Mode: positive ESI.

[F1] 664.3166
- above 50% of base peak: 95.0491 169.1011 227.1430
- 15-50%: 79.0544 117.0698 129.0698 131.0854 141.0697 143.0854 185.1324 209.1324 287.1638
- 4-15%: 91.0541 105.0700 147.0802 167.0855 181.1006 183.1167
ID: Ion C30H50NO15+, likely [M+NH4]+ of C30H46O15; structure open. Confidence 0.92. Eluted at 303 s.
Assigned peaks: 79.0544 C6H7+ | 91.0541 C7H7+ | 95.0491 C6H7O+ | 105.0700 C8H9+ | 117.0698 C9H9+ | 129.0698 C10H9+ | 131.0854 C10H11+ | 141.0697 C11H9+ | 143.0854 C11H11+ | 147.0802 C10H11O+ | 167.0855 C13H11+ | 169.1011 C13H13+ | 181.1006 C14H13+ | 183.1167 C14H15+ | 185.1324 C14H17+ | 209.1324 C16H17+ | 227.1430 C16H19O+ | 287.1638 C18H23O3+

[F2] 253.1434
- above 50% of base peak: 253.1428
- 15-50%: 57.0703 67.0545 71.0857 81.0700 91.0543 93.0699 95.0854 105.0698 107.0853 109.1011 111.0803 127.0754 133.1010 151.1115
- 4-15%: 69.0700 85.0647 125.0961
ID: The ion is C14H21O4+. Confidence 0.98. Eluted at 305 s.
Assigned peaks: 57.0703 C4H9+ | 67.0545 C5H7+ | 69.0700 C5H9+ | 71.0857 C5H11+ | 81.0700 C6H9+ | 85.0647 C5H9O+ | 91.0543 C7H7+ | 93.0699 C7H9+ | 95.0854 C7H11+ | 105.0698 C8H9+ | 107.0853 C8H11+ | 109.1011 C8H13+ | 111.0803 C7H11O+ | 125.0961 C8H13O+ | 127.0754 C7H11O2+ | 133.1010 C10H13+ | 151.1115 C10H15O+ | 253.1428 precursor

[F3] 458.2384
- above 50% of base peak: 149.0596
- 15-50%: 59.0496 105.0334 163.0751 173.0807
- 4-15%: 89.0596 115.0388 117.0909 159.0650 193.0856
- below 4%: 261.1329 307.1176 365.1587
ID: Ion C22H36NO9+, likely [M+NH4]+ of C22H32O9; structure open. Likely class: Benzene and substituted derivatives. Confidence 0.96. Eluted at 306 s.
Assigned peaks: 59.0496 C3H7O+ | 89.0596 C4H9O2+ | 105.0334 C7H5O+ | 115.0388 C5H7O3+ | 117.0909 C6H13O2+ | 149.0596 C9H9O2+ | 159.0650 C7H11O4+ | 163.0751 C10H11O2+ | 173.0807 C8H13O4+ | 193.0856 C11H13O3+

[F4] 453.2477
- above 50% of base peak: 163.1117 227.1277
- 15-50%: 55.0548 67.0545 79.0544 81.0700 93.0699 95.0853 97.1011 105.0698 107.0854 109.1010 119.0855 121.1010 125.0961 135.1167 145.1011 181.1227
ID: The ion is C24H37O8+. Another ion of the same compound would help confirm this. Confidence 0.94. Eluted at 309 s.
Assigned peaks: 55.0548 C4H7+ | 67.0545 C5H7+ | 79.0544 C6H7+ | 81.0700 C6H9+ | 93.0699 C7H9+ | 95.0853 C7H11+ | 97.1011 C7H13+ | 105.0698 C8H9+ | 107.0854 C8H11+ | 109.1010 C8H13+ | 119.0855 C9H11+ | 121.1010 C9H13+ | 125.0961 C8H13O+ | 135.1167 C10H15+ | 145.1011 C11H13+ | 163.1117 C11H15O+ | 181.1227 C11H17O2+ | 227.1277 C12H19O4+

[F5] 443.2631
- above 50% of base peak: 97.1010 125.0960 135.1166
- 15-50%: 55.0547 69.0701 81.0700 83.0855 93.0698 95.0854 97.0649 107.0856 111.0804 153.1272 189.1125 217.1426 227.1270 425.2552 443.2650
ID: The ion is C23H39O8+. Confidence 0.93. Eluted at 311 s.
Assigned peaks: 55.0547 C4H7+ | 69.0701 C5H9+ | 81.0700 C6H9+ | 83.0855 C6H11+ | 93.0698 C7H9+ | 95.0854 C7H11+ | 97.0649 C6H9O+ | 97.1010 C7H13+ | 107.0856 C8H11+ | 111.0804 C7H11O+ | 125.0960 C8H13O+ | 135.1166 C10H15+ | 153.1272 C10H17O+ | 189.1125 C9H17O4+ | 217.1426 C11H21O4+ | 227.1270 C12H19O4+ | 443.2650 precursor

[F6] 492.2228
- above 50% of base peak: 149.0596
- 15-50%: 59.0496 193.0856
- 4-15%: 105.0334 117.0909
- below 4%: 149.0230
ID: Ion C25H34NO9+, likely [M+NH4]+ of C25H30O9; structure open. Likely class: Benzene and substituted derivatives. Confidence 0.97. Eluted at 324 s.
Assigned peaks: 59.0496 C3H7O+ | 105.0334 C7H5O+ | 117.0909 C6H13O2+ | 149.0596 C9H9O2+ | 193.0856 C11H13O3+

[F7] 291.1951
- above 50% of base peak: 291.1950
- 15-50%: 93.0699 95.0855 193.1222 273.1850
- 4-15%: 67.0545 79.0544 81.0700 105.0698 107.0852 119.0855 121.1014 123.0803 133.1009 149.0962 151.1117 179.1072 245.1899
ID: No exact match. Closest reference: FA 18:3;O ([M+H-H2O]+ 277.2162), shifted by +13.9793 (+O -H2). That gives C18H27O3+. The formula is firmer than the structure. Eluted at 328 s.
Assigned peaks: 67.0545 C5H7+ | 79.0544 C6H7+ | 81.0700 C6H9+ | 93.0699 C7H9+ | 95.0855 C7H11+ | 105.0698 C8H9+ | 107.0852 C8H11+ | 119.0855 C9H11+ | 121.1014 C9H13+ | 123.0803 C8H11O+ | 133.1009 C10H13+ | 149.0962 C10H13O+ | 151.1117 C10H15O+ | 179.1072 C11H15O2+ | 193.1222 C12H17O2+ | 273.1850 C18H25O2+ | 291.1950 precursor

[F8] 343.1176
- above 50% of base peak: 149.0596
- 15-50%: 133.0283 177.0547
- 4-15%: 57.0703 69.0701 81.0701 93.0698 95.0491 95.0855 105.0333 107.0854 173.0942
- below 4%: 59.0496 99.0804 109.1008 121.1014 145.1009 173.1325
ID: The ion is C19H19O6+. Confidence 0.96. Eluted at 331 s.
Assigned peaks: 57.0703 C4H9+ | 69.0701 C5H9+ | 81.0701 C6H9+ | 93.0698 C7H9+ | 95.0491 C6H7O+ | 95.0855 C7H11+ | 105.0333 C7H5O+ | 107.0854 C8H11+ | 133.0283 C8H5O2+ | 149.0596 C9H9O2+ | 177.0547 C10H9O3+

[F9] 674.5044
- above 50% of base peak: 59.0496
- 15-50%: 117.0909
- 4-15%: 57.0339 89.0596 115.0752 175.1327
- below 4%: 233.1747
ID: PPG (11), CC(O)COC(C)COC(C)COC(C)COC(C)COC(C)COC(C)COC(C)COC(C)COC(C)COC(C)CO; C33H68O12, [M+NH4]+. No standard was run. Likely class: Organooxygen compounds. Confidence 0.94. Eluted at 331 s.
Assigned peaks: 57.0339 C3H5O+ | 59.0496 C3H7O+ | 89.0596 C4H9O2+ (*COC(C)CO) | 115.0752 C6H11O2+ | 117.0909 C6H13O2+ | 175.1327 C9H19O3+
Possible structures for C33H68O12 [M+NH4]+ (probability): PPG (11), CC(O)COC(C)COC(C)COC(C)COC(C)COC(C)COC(C)COC(C)COC(C)COC(C)COC(C)CO: 0.94 | none of these: 0.06

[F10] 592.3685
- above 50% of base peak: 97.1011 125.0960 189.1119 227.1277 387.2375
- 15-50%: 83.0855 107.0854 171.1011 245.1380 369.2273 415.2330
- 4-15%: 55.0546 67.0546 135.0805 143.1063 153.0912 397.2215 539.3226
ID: Ion C29H54NO11+, likely [M+NH4]+ of C29H50O11; structure open. Confidence 0.99. Eluted at 331 s.
Assigned peaks: 55.0546 C4H7+ | 67.0546 C5H7+ | 83.0855 C6H11+ | 97.1011 C7H13+ | 107.0854 C8H11+ | 125.0960 C8H13O+ | 135.0805 C9H11O+ | 143.1063 C8H15O2+ | 153.0912 C9H13O2+ | 171.1011 C9H15O3+ | 189.1119 C9H17O4+ | 227.1277 C12H19O4+ | 245.1380 C12H21O5+ | 369.2273 C20H33O6+ | 387.2375 C20H35O7+ | 415.2330 C21H35O8+ | 539.3226 C29H47O9+

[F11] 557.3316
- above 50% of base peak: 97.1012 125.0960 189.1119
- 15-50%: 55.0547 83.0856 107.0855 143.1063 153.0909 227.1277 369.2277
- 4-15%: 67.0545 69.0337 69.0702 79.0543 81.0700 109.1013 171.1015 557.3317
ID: The ion is C29H49O10+. Confidence 0.91. Eluted at 333 s.
Assigned peaks: 55.0547 C4H7+ | 67.0545 C5H7+ | 69.0337 C4H5O+ | 69.0702 C5H9+ | 79.0543 C6H7+ | 81.0700 C6H9+ | 83.0856 C6H11+ | 97.1012 C7H13+ | 107.0855 C8H11+ | 109.1013 C8H13+ | 125.0960 C8H13O+ | 143.1063 C8H15O2+ | 153.0909 C9H13O2+ | 171.1015 C9H15O3+ | 189.1119 C9H17O4+ | 227.1277 C12H19O4+ | 369.2277 C20H33O6+ | 557.3317 precursor

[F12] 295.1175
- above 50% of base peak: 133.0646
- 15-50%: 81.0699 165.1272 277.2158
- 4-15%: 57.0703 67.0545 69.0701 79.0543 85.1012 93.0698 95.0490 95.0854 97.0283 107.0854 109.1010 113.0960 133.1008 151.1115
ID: The ion is C15H19O6+. Confidence 0.95. Eluted at 334 s.
Assigned peaks: 57.0703 C4H9+ | 67.0545 C5H7+ | 69.0701 C5H9+ | 79.0543 C6H7+ | 81.0699 C6H9+ | 85.1012 C6H13+ | 93.0698 C7H9+ | 95.0490 C6H7O+ | 95.0854 C7H11+ | 97.0283 C5H5O2+ | 107.0854 C8H11+ | 109.1010 C8H13+ | 113.0960 C7H13O+ | 133.0646 C9H9O+ | 133.1008 C10H13+ | 151.1115 C10H15O+ | 165.1272 C11H17O+

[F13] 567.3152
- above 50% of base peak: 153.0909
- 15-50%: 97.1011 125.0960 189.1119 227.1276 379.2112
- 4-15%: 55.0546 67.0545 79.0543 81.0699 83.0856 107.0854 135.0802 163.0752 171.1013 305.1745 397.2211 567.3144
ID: Tentative composition C30H47O10+. Another ion of the same compound would help confirm this. Confidence 0.83. Eluted at 336 s.
Assigned peaks: 55.0546 C4H7+ | 67.0545 C5H7+ | 79.0543 C6H7+ | 81.0699 C6H9+ | 83.0856 C6H11+ | 97.1011 C7H13+ | 107.0854 C8H11+ | 125.0960 C8H13O+ | 135.0802 C9H11O+ | 153.0909 C9H13O2+ | 163.0752 C10H11O2+ | 171.1013 C9H15O3+ | 189.1119 C9H17O4+ | 227.1276 C12H19O4+ | 305.1745 C18H25O4+ | 379.2112 C21H31O6+ | 397.2211 C21H33O7+ | 567.3144 precursor

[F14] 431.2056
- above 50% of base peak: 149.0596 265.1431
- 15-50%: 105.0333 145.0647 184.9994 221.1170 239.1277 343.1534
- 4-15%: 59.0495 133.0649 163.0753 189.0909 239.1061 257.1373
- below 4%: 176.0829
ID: The ion is C24H31O7+. Another ion of the same compound would help confirm this. Confidence 0.91. Eluted at 338 s.
Assigned peaks: 59.0495 C3H7O+ | 105.0333 C7H5O+ | 133.0649 C9H9O+ | 145.0647 C10H9O+ | 149.0596 C9H9O2+ | 163.0753 C10H11O2+ | 189.0909 C12H13O2+ | 221.1170 C13H17O3+ | 239.1061 C16H15O2+ | 239.1277 C13H19O4+ | 257.1373 C13H21O5+ | 265.1431 C15H21O4+ | 343.1534 C20H23O5+

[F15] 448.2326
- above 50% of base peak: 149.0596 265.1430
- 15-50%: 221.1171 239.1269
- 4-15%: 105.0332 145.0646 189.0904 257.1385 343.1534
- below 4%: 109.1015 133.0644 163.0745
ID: Ion C24H34NO7+, likely [M+NH4]+ of C24H30O7; structure open. Confidence 0.96. Eluted at 339 s.
Assigned peaks: 105.0332 C7H5O+ | 145.0646 C10H9O+ | 149.0596 C9H9O2+ | 189.0904 C12H13O2+ | 221.1171 C13H17O3+ | 239.1269 C13H19O4+ | 257.1385 C13H21O5+ | 265.1430 C15H21O4+ | 343.1534 C20H23O5+

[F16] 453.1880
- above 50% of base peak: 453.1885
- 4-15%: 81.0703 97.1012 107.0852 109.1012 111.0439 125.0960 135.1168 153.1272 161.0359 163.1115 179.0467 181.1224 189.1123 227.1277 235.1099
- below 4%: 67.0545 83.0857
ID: Ion C24H30NaO7+, likely [M+Na]+ of C24H30O7; structure open. Another ion of the same compound would help confirm this. Confidence 0.90. Eluted at 339 s.
Assigned peaks: 67.0545 C5H7+ | 81.0703 C6H9+ | 83.0857 C6H11+ | 97.1012 C7H13+ | 107.0852 C8H11+ | 109.1012 C8H13+ | 111.0439 C6H7O2+ | 125.0960 C8H13O+ | 135.1168 C10H15+ | 153.1272 C10H17O+ | 163.1115 C11H15O+ | 179.0467 C11H8NaO+ | 181.1224 C11H17O2+ | 189.1123 C9H17O4+ | 227.1277 C12H19O4+ | 235.1099 C15H16NaO+ | 453.1885 precursor

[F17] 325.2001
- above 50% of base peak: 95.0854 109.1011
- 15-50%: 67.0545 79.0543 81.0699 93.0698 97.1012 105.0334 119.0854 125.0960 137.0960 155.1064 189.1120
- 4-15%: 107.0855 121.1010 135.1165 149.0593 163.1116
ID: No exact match. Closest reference: FA 18:3;O2 ([M+H-H2O]+ 293.2111), shifted by +31.9898 (+O2). That gives C18H29O5+. Treat the relationship as a lead only. Eluted at 347 s.
Assigned peaks: 67.0545 C5H7+ | 79.0543 C6H7+ | 81.0699 C6H9+ | 93.0698 C7H9+ | 95.0854 C7H11+ | 97.1012 C7H13+ | 107.0855 C8H11+ | 109.1011 C8H13+ | 119.0854 C9H11+ | 121.1010 C9H13+ | 125.0960 C8H13O+ | 135.1165 C10H15+ | 137.0960 C9H13O+ | 149.0593 C9H9O2+ | 155.1064 C9H15O2+ | 163.1116 C11H15O+

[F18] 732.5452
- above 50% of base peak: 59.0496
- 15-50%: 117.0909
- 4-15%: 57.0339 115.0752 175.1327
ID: PPG (12), CC(O)COC(C)COC(C)COC(C)COC(C)COC(C)COC(C)COC(C)COC(C)COC(C)COC(C)COC(C)CO; C36H74O13, [M+NH4]+. No standard was run. Confidence 0.95. Eluted at 351 s.
Assigned peaks: 57.0339 C3H5O+ | 59.0496 C3H7O+ | 115.0752 C6H11O2+ | 117.0909 C6H13O2+ | 175.1327 C9H19O3+
Possible structures for C36H74O13 [M+NH4]+ (probability): PPG (12), CC(O)COC(C)COC(C)COC(C)COC(C)COC(C)COC(C)COC(C)COC(C)COC(C)COC(C)COC(C)CO: 0.95 | none of these: 0.05

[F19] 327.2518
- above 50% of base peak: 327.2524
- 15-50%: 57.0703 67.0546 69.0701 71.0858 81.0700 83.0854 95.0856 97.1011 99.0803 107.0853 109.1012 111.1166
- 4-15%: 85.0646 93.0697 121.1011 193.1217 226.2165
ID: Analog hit: MG 16:1 | [M+H]+ | delta -2.0157 | -H2. Likely C19H34O4, observed as [M+H]+. The link is tentative. Eluted at 358 s.
Assigned peaks: 57.0703 C4H9+ | 67.0546 C5H7+ | 69.0701 C5H9+ | 71.0858 C5H11+ | 81.0700 C6H9+ | 83.0854 C6H11+ | 85.0646 C5H9O+ | 93.0697 C7H9+ | 95.0856 C7H11+ | 97.1011 C7H13+ | 107.0853 C8H11+ | 109.1012 C8H13+ | 111.1166 C8H15+ | 121.1011 C9H13+ | 327.2524 precursor

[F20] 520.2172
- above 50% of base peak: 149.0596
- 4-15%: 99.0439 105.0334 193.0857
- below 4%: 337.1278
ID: Ion C26H34NO10+, likely [M+NH4]+ of C26H30O10; structure open. Likely class: Benzene and substituted derivatives. Confidence 0.97. Eluted at 360 s.
Assigned peaks: 99.0439 C5H7O2+ | 105.0334 C7H5O+ | 149.0596 C9H9O2+ | 193.0857 C11H13O3+
Possible structures for C26H30O10 [M+NH4]+ (probability): O=C(CCC(=O)OCCOCCOC(=O)c1ccccc1)OCCOCCOC(=O)c1ccccc1 (in silico): 0.23 | none of these: 0.77

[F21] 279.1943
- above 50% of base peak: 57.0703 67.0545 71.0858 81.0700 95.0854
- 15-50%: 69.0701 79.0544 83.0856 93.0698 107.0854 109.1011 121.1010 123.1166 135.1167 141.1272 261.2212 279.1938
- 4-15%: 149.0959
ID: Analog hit: FA 18:3;O | [M+H]+ | delta -16.0313 | -CH4. Ion C17H27O3+, neutral C17H26O3. Treat the relationship as a lead only. Eluted at 363 s.
Assigned peaks: 57.0703 C4H9+ | 67.0545 C5H7+ | 69.0701 C5H9+ | 71.0858 C5H11+ | 79.0544 C6H7+ | 81.0700 C6H9+ | 83.0856 C6H11+ | 93.0698 C7H9+ | 95.0854 C7H11+ | 107.0854 C8H11+ | 109.1011 C8H13+ | 121.1010 C9H13+ | 123.1166 C9H15+ | 135.1167 C10H15+ | 149.0959 C10H13O+ | 279.1938 precursor

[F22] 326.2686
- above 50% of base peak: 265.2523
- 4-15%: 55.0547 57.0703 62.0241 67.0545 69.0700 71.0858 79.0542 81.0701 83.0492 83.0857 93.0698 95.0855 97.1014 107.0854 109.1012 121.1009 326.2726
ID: The ion is C19H36NO3+. Confidence 1.00. Eluted at 364 s.
Assigned peaks: 55.0547 C4H7+ | 57.0703 C4H9+ | 62.0241 CH4NO2+ | 67.0545 C5H7+ | 69.0700 C5H9+ | 71.0858 C5H11+ | 79.0542 C6H7+ | 81.0701 C6H9+ | 83.0492 C5H7O+ | 83.0857 C6H11+ | 93.0698 C7H9+ | 95.0855 C7H11+ | 97.1014 C7H13+ | 107.0854 C8H11+ | 109.1012 C8H13+ | 121.1009 C9H13+ | 265.2523 C18H33O+ | 326.2726 precursor

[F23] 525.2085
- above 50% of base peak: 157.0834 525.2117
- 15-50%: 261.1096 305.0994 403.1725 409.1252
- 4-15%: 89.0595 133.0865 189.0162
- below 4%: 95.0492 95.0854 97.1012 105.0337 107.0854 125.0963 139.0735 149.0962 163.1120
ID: Ion C27H34NaO9+, likely [M+Na]+ of C27H34O9; structure open. Likely class: Benzene and substituted derivatives. Confidence 0.96. Eluted at 365 s.
Assigned peaks: 89.0595 C4H9O2+ | 95.0492 C6H7O+ | 95.0854 C7H11+ | 97.1012 C7H13+ | 105.0337 C7H5O+ | 107.0854 C8H11+ | 125.0963 C8H13O+ | 133.0865 C6H13O3+ | 139.0735 C6H12NaO2+ | 149.0962 C10H13O+ | 157.0834 C6H14NaO3+ | 163.1120 C11H15O+ | 189.0162 C8H6NaO4+ | 261.1096 C13H18NaO4+ | 305.0994 C14H18NaO6+ | 403.1725 C20H28NaO7+ | 409.1252 C21H22NaO7+ | 525.2117 precursor

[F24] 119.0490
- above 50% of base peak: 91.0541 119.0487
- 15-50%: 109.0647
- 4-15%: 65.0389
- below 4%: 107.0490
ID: The ion is C8H7O+. Confidence 1.00. Eluted at 372 s.
Assigned peaks: 65.0389 C5H5+ | 91.0541 C7H7+ | 119.0487 precursor

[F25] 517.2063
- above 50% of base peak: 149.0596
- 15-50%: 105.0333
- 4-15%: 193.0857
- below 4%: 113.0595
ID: Tentative composition C27H33O10+. Confidence 0.90. Eluted at 376 s.
Assigned peaks: 105.0333 C7H5O+ | 149.0596 C9H9O2+ | 193.0857 C11H13O3+

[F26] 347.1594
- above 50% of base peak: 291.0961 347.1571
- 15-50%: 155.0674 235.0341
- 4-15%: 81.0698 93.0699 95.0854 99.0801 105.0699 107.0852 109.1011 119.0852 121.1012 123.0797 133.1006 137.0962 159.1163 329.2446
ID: Ion C14H29NaO6P+, likely [M+Na]+ of C14H29O6P; structure open. Confidence 0.91. Eluted at 380 s.
Assigned peaks: 81.0698 C6H9+ | 93.0699 C7H9+ | 95.0854 C7H11+ | 99.0801 C6H11O+ | 105.0699 C8H9+ | 107.0852 C8H11+ | 109.1011 C8H13+ | 119.0852 C9H11+ | 121.1012 C9H13+ | 123.0797 C8H11O+ | 133.1006 C10H13+ | 137.0962 C9H13O+ | 155.0674 C6H12NaO3+ | 159.1163 C12H15+ | 235.0341 C6H13NaO6P+ | 291.0961 C10H21NaO6P+ | 347.1571 precursor
Possible structures for C14H29O6P [M+Na]+ (probability): CCCCOC(=O)COP(=O)(OCCCC)OCCCC (in silico): 0.17 | none of these: 0.83

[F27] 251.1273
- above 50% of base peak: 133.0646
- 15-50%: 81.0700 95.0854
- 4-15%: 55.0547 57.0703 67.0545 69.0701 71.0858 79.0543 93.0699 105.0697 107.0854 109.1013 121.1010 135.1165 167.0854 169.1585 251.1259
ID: The ion is C14H19O4+. Confidence 1.00. Eluted at 382 s.
Assigned peaks: 55.0547 C4H7+ | 57.0703 C4H9+ | 67.0545 C5H7+ | 69.0701 C5H9+ | 71.0858 C5H11+ | 79.0543 C6H7+ | 81.0700 C6H9+ | 93.0699 C7H9+ | 95.0854 C7H11+ | 105.0697 C8H9+ | 107.0854 C8H11+ | 109.1013 C8H13+ | 121.1010 C9H13+ | 133.0646 C9H9O+ | 135.1165 C10H15+ | 167.0854 C13H11+ | 251.1259 precursor

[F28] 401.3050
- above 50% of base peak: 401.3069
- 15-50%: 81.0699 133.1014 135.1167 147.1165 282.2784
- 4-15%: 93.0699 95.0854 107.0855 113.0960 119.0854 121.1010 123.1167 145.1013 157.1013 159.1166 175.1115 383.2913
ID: The ion is C26H41O3+. Likely class: Steroids and steroid derivatives. Confidence 0.99. Eluted at 385 s.
Assigned peaks: 81.0699 C6H9+ | 93.0699 C7H9+ | 95.0854 C7H11+ | 107.0855 C8H11+ | 113.0960 C7H13O+ | 119.0854 C9H11+ | 121.1010 C9H13+ | 123.1167 C9H15+ | 133.1014 C10H13+ | 135.1167 C10H15+ | 145.1013 C11H13+ | 147.1165 C11H15+ | 157.1013 C12H13+ | 159.1166 C12H15+ | 175.1115 C12H15O+ | 401.3069 precursor
Possible structures for C26H40O3 [M+H]+ (probability): Inecalcitol, CC(CC#CC(C)(C)O)C1CCC2C(=CC=C3CC(O)CC(O)C3)CCCC21C: 0.10 | CCC(=O)CCC(C)C1CCC2C3C(=O)C=C4CC(O)CCC4(C)C3CCC12C (in silico): 0.06 | CCC(=O)CCC(C)C1CCC2C3CCC4=CC(=O)CCC4(C)C3(O)CCC12C: 0.05 | none of these: 0.79

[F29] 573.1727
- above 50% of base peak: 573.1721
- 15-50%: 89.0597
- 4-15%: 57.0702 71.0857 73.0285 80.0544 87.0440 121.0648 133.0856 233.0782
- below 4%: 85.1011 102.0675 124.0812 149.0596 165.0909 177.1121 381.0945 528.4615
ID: Ion C30H30NaO10+, likely [M+Na]+ of C30H30O10; structure open. Another ion of the same compound would help confirm this. Confidence 0.92. Eluted at 390 s.
Assigned peaks: 57.0702 C4H9+ | 71.0857 C5H11+ | 73.0285 C3H5O2+ | 85.1011 C6H13+ | 87.0440 C4H7O2+ | 89.0597 C4H9O2+ | 121.0648 C8H9O+ | 133.0856 C6H13O3+ | 149.0596 C9H9O2+ | 165.0909 C10H13O2+ | 177.1121 C8H17O4+ | 233.0782 C11H14NaO4+ | 381.0945 C19H18NaO7+ | 573.1721 precursor

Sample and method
MS platform: Q Exactive
Method: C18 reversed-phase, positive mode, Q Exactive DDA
Run type: blank
Study: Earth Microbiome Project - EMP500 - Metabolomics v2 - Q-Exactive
